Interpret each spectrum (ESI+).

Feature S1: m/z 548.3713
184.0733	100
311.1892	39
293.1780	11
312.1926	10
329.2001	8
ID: Level 3: LPC 20:2 | C28H54NO7P | [M+H]+. Elutes at 27.5 min.
Peak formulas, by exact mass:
- 293.1780 C20H23NO+•
- 184.0733 C5H15NO4P+

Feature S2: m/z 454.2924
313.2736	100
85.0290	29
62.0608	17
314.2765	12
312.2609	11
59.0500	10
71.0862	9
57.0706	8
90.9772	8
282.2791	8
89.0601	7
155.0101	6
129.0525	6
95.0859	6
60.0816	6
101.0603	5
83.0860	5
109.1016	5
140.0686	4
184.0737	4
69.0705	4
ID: Level 3: LPE 16:0 | C21H44NO7P | [M+H]+. Elutes at 27.5 min.
Peak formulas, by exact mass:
- 313.2736 C19H37O3+
- 282.2791 C18H36NO+
- 155.0101 C3H8O5P+
- 109.1016 C8H13+
- 101.0603 C5H9O2+
- 95.0859 C7H11+
- 89.0601 C4H9O2+
- 85.0290 C4H5O2+
- 83.0860 C6H11+
- 71.0862 C5H11+
- 69.0705 C5H9+
- 62.0608 C2H8NO+
- 59.0500 C3H7O+
- 57.0706 C4H9+

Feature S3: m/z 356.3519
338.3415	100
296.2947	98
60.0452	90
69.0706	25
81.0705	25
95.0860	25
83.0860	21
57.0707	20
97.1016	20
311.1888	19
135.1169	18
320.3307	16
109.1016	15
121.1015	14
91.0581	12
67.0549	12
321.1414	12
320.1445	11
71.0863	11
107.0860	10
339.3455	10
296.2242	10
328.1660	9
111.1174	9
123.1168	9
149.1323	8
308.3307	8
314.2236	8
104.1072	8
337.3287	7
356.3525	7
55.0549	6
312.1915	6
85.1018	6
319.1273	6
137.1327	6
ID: Ion C22H46NO2+, likely [M+H]+ of C22H45NO2; structure open. Estimated probability 0.97. Elutes at 27.5 min.
Peak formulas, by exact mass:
- 356.3525 precursor
- 338.3415 C22H44NO+
- 296.2947 C19H38NO+
- 149.1323 C11H17+
- 137.1327 C10H17+
- 135.1169 C10H15+
- 123.1168 C9H15+
- 121.1015 C9H13+
- 111.1174 C8H15+
- 109.1016 C8H13+
- 107.0860 C8H11+
- 104.1072 C5H14NO+
- 97.1016 C7H13+
- 95.0860 C7H11+
- 85.1018 C6H13+
- 83.0860 C6H11+
- 81.0705 C6H9+
- 71.0863 C5H11+
- 69.0706 C5H9+
- 67.0549 C5H7+
- 60.0452 C2H6NO+
- 57.0707 C4H9+
- 55.0549 C4H7+

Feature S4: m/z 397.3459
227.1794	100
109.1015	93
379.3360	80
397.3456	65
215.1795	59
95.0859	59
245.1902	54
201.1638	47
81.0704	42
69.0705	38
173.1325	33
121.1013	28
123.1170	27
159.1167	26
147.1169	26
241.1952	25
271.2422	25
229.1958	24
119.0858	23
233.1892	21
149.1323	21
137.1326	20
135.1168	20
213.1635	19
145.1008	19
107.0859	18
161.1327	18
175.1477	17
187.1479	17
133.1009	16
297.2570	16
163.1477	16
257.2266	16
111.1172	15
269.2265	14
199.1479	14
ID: The ion is C28H45O+. Estimated probability 1.00. Elutes at 27.5 min.
Peak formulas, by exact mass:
- 397.3456 precursor
- 379.3360 C28H43+
- 271.2422 C20H31+
- 269.2265 C20H29+
- 257.2266 C19H29+
- 245.1902 C17H25O+
- 241.1952 C18H25+
- 229.1958 C17H25+
- 227.1794 C17H23+
- 215.1795 C16H23+
- 213.1635 C16H21+
- 201.1638 C15H21+
- 199.1479 C15H19+
- 187.1479 C14H19+
- 175.1477 C13H19+
- 173.1325 C13H17+
- 163.1477 C12H19+
- 161.1327 C12H17+
- 159.1167 C12H15+
- 149.1323 C11H17+
- 147.1169 C11H15+
- 145.1008 C11H13+
- 137.1326 C10H17+
- 135.1168 C10H15+
- 133.1009 C10H13+
- 123.1170 C9H15+
- 121.1013 C9H13+
- 119.0858 C9H11+
- 111.1172 C8H15+
- 109.1015 C8H13+
- 107.0859 C8H11+
- 95.0859 C7H11+
- 81.0704 C6H9+
- 69.0705 C5H9+

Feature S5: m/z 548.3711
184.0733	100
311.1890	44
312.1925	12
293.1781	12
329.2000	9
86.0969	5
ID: [M+H]+ of LPC 20:2, C28H54NO7P (rule-based lipid annotation). Elutes at 27.7 min.
Peak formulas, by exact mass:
- 293.1781 C20H23NO+•
- 184.0733 C5H15NO4P+
- 86.0969 C5H12N+

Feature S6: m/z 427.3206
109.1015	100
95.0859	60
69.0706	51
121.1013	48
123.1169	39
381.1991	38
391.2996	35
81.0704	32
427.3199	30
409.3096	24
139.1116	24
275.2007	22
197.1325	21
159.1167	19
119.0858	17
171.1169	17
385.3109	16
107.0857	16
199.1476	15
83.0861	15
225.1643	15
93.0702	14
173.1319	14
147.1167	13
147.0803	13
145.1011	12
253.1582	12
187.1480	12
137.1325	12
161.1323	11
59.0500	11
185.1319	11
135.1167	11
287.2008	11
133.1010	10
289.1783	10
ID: The ion is C28H43O3+. Estimated probability 0.99. Elutes at 27.7 min.
Peak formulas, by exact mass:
- 427.3199 precursor
- 391.2996 C28H39O+
- 385.3109 C26H41O2+
- 287.2008 C19H27O2+
- 275.2007 C18H27O2+
- 225.1643 C17H21+
- 197.1325 C15H17+
- 187.1480 C14H19+
- 171.1169 C13H15+
- 161.1323 C12H17+
- 159.1167 C12H15+
- 147.1167 C11H15+
- 147.0803 C10H11O+
- 145.1011 C11H13+
- 139.1116 C9H15O+
- 137.1325 C10H17+
- 135.1167 C10H15+
- 133.1010 C10H13+
- 123.1169 C9H15+
- 121.1013 C9H13+
- 119.0858 C9H11+
- 109.1015 C8H13+
- 107.0857 C8H11+
- 95.0859 C7H11+
- 93.0702 C7H9+
- 83.0861 C6H11+
- 81.0704 C6H9+
- 69.0706 C5H9+
- 59.0500 C3H7O+

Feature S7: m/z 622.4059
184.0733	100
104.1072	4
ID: Ion C31H61NO9P+, likely [M]+ of C31H61NO9P; structure open. Estimated probability 0.94. Elutes at 27.6 min.
Peak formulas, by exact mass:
- 184.0733 C5H15NO4P+
- 104.1072 C5H14NO+

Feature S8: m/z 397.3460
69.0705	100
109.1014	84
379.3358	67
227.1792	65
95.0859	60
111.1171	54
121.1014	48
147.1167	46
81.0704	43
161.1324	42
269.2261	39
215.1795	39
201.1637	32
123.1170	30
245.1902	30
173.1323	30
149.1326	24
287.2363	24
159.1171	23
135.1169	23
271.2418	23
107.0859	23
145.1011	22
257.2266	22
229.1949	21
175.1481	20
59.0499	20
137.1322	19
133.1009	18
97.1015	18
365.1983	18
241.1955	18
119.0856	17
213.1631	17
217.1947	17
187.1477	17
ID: The ion is C28H45O+. Estimated probability 1.00. Elutes at 27.6 min.
Peak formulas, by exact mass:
- 379.3358 C28H43+
- 271.2418 C20H31+
- 257.2266 C19H29+
- 245.1902 C17H25O+
- 241.1955 C18H25+
- 229.1949 C17H25+
- 227.1792 C17H23+
- 215.1795 C16H23+
- 201.1637 C15H21+
- 187.1477 C14H19+
- 175.1481 C13H19+
- 173.1323 C13H17+
- 161.1324 C12H17+
- 159.1171 C12H15+
- 149.1326 C11H17+
- 147.1167 C11H15+
- 145.1011 C11H13+
- 137.1322 C10H17+
- 135.1169 C10H15+
- 133.1009 C10H13+
- 123.1170 C9H15+
- 121.1014 C9H13+
- 119.0856 C9H11+
- 111.1171 C8H15+
- 109.1014 C8H13+
- 107.0859 C8H11+
- 97.1015 C7H13+
- 95.0859 C7H11+
- 81.0704 C6H9+
- 69.0705 C5H9+
- 59.0499 C3H7O+

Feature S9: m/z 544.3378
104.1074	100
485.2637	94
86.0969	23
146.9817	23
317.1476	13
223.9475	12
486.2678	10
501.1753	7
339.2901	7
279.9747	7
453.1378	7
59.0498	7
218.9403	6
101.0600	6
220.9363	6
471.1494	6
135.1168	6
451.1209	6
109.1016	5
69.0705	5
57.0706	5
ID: Level 3: C26H52NO7P | [M+Na]+ | LPC 18:1 or isomer. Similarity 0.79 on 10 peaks. Elutes at 27.6 min.
Peak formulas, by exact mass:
- 485.2637 C23H43NaO7P+
- 339.2901 C21H39O3+
- 146.9817 C2H5NaO4P+
- 135.1168 C10H15+
- 109.1016 C8H13+
- 104.1074 C5H14NO+
- 86.0969 C5H12N+

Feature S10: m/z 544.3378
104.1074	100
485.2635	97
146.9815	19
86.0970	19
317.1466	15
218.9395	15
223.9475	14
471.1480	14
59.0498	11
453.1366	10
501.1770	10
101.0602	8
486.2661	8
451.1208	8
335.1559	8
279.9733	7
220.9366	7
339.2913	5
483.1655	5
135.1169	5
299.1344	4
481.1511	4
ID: Ion C26H52NNaO7P+, likely [M+Na]+ of C26H52NO7P; structure open. Estimated probability 0.92. Elutes at 27.8 min.
Peak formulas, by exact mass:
- 485.2635 C23H43NaO7P+
- 339.2913 C21H39O3+
- 146.9815 C2H5NaO4P+
- 135.1169 C10H15+
- 104.1074 C5H14NO+
- 101.0602 C5H9O2+
- 86.0970 C5H12N+
- 59.0498 C3H7O+

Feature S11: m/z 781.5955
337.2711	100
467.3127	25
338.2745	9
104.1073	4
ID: Not annotated. Elutes at 27.7 min.

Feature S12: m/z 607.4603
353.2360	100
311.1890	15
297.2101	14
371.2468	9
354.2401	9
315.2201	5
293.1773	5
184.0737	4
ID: No confident match or formula. Elutes at 27.5 min.

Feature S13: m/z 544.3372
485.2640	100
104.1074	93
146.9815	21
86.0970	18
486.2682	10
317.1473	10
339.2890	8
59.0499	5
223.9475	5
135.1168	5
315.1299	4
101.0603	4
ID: Level 3: C26H52NO7P | [M+Na]+ | LPC 18:1 or isomer. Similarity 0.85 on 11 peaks. Elutes at 27.5 min.
Peak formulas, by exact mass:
- 485.2640 C23H43NaO7P+
- 146.9815 C2H5NaO4P+
- 135.1168 C10H15+
- 104.1074 C5H14NO+
- 86.0970 C5H12N+

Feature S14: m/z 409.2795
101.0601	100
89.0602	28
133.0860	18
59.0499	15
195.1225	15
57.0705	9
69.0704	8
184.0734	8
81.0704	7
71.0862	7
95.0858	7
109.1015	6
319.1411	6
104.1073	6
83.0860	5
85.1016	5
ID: Ion C20H41O8+, likely [M+H]+ of C20H40O8; structure open. Estimated probability 0.92. Elutes at 27.8 min.
Peak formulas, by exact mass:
- 195.1225 C8H19O5+
- 133.0860 C6H13O3+
- 109.1015 C8H13+
- 101.0601 C5H9O2+
- 95.0858 C7H11+
- 89.0602 C4H9O2+
- 85.1016 C6H13+
- 83.0860 C6H11+
- 81.0704 C6H9+
- 71.0862 C5H11+
- 69.0704 C5H9+
- 59.0499 C3H7O+
- 57.0705 C4H9+

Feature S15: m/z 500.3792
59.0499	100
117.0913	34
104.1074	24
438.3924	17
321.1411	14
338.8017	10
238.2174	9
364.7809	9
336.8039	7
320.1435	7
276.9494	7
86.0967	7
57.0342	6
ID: The ion is C24H54NO9+. Estimated probability 0.98. Elutes at 27.7 min.
Peak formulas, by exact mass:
- 238.2174 C15H28NO+
- 117.0913 C6H13O2+
- 59.0499 C3H7O+
- 57.0342 C3H5O+

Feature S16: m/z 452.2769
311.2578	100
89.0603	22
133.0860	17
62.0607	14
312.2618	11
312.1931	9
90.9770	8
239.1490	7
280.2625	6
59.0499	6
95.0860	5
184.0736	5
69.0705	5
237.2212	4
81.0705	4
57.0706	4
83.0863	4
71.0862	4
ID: Level 3: LPE 16:1 | C21H42NO7P | [M+H]+. Elutes at 27.8 min.
Peak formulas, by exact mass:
- 312.1931 C13H31NO5P+
- 311.2578 C19H35O3+
- 237.2212 C16H29O+
- 133.0860 C6H13O3+
- 95.0860 C7H11+
- 89.0603 C4H9O2+
- 83.0863 C6H11+
- 81.0705 C6H9+
- 71.0862 C5H11+
- 69.0705 C5H9+
- 62.0607 C2H8NO+
- 59.0499 C3H7O+
- 57.0706 C4H9+

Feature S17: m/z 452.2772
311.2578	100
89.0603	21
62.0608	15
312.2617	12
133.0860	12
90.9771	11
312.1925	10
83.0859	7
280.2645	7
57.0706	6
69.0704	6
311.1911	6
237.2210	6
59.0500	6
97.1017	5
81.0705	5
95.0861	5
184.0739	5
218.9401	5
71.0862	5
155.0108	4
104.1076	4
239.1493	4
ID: Fragments are those of a lysophosphatidylethanolamine. Mass fits LPE 16:1, C21H42NO7P, as [M+H]+. Double-bond position and branching are not determined. Elutes at 27.7 min.
Peak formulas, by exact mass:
- 311.2578 C19H35O3+
- 280.2645 C18H34NO+
- 237.2210 C16H29O+
- 155.0108 C3H8O5P+
- 133.0860 C6H13O3+
- 97.1017 C7H13+
- 95.0861 C7H11+
- 89.0603 C4H9O2+
- 83.0859 C6H11+
- 81.0705 C6H9+
- 71.0862 C5H11+
- 69.0704 C5H9+
- 62.0608 C2H8NO+
- 59.0500 C3H7O+
- 57.0706 C4H9+

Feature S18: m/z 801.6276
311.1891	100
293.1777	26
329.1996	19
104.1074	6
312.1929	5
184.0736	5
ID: No confident match or formula. Elutes at 27.5 min.

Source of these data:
Species: Bathymodiolus azoricus
Instrument: Q Exactive
Study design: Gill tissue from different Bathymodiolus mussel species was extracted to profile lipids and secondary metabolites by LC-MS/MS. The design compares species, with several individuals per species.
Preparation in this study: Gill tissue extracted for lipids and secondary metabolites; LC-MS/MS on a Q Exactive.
Material: gill tissue
Dataset: Bathymodiolus comp
Accession: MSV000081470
